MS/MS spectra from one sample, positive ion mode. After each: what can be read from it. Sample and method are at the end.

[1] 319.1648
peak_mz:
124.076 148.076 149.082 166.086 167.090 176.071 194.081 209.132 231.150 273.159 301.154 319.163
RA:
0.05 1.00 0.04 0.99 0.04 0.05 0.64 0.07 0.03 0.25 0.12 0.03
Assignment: Fragment formulas: 301.154 C17H21N2O3+, 273.159 C16H21N2O2+, 209.132 C16H17+, 194.081 C10H12NO3+, 166.086 C9H12NO2+, 148.076 C9H10NO+. C17H23N2O4+; most likely C17H22N2O4 as [M+H]+. No structure assigned. Observed at 3.6 min.

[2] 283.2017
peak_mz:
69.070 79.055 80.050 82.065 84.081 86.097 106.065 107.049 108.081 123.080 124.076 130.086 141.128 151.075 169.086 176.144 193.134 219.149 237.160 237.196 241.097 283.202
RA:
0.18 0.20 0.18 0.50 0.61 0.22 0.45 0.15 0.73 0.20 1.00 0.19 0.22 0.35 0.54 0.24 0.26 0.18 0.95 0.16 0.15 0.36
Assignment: The ion is C15H27N2O3+. Observed at 3.6 min.

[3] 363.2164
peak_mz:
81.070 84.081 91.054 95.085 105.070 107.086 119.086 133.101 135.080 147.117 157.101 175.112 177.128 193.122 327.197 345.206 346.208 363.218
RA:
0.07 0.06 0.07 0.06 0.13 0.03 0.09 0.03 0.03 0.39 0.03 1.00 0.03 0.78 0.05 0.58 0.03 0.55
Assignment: Fragments: 345.206 C21H29O4+, 193.122 C12H17O2+, 175.112 C12H15O+, 147.117 C11H15+, 119.086 C9H11+, 105.070 C8H9+. The ion is C21H31O5+. Observed at 3.6 min.

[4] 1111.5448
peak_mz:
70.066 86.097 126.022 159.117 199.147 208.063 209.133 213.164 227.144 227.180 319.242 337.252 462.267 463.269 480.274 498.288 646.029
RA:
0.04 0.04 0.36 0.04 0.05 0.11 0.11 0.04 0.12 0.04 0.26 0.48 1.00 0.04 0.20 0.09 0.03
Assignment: No confident match or formula. Observed at 3.6 min.

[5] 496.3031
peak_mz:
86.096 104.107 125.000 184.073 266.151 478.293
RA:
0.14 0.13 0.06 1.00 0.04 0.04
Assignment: Peaks explained: 184.073 C5H15NO4P+, 125.000 C2H6O4P+, 104.107 C5H14NO+, 86.096 C5H12N+. Lipid PC 15:0 (C23H46NO8P, [M+H]+); chains and positions are not fixed. Observed at 3.7 min.

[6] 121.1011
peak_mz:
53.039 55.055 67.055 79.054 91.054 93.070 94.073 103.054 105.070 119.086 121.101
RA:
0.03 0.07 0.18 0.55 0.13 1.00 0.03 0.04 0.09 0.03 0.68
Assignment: Assigned ions: 105.070 C8H9+, 93.070 C7H9+, 91.054 C7H7+, 79.054 C6H7+, 67.055 C5H7+, 55.055 C4H7+. The ion is C9H13+. Observed at 3.7 min.

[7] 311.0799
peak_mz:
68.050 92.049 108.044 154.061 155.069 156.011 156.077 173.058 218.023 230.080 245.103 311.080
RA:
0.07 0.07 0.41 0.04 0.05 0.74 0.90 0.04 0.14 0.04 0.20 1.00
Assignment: Main product ions: 156.077 C6H10N3O2+, 156.011 C6H6NO2S+. [M+H]+, C12H14N4O4S, COc1cc(NS(=O)(=O)c2ccc(N)cc2)nc(OC)n1, Sulfadimethoxine [level 2]. Observed at 3.6 min.

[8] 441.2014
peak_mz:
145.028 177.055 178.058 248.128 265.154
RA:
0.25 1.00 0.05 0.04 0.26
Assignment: Fragments: 265.154 C14H21N2O3+, 177.055 C10H9O3+, 145.028 C9H5O2+. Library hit: Diferuloyl putrescine; C24H28N2O6; [M+H]+; Oc1ccc(C=CC(=O)NCCCCNC(=O)C=Cc2ccc(O)c(OC)c2)cc1OC. Observed at 3.7 min.

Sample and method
Organism: Mus musculus
Instrument: Q Exactive
Method: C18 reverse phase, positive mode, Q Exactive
Treatment: BBS (control)
Strain: C57BL/6N
Sleep: ad libitum
Extract: methanol-water (1:1)
Time: pre sleep deprivation
Latitude and longitude as deposited: 42.06 N, 87.67 W
Material: stool
Dataset: ONR Primary - Stool
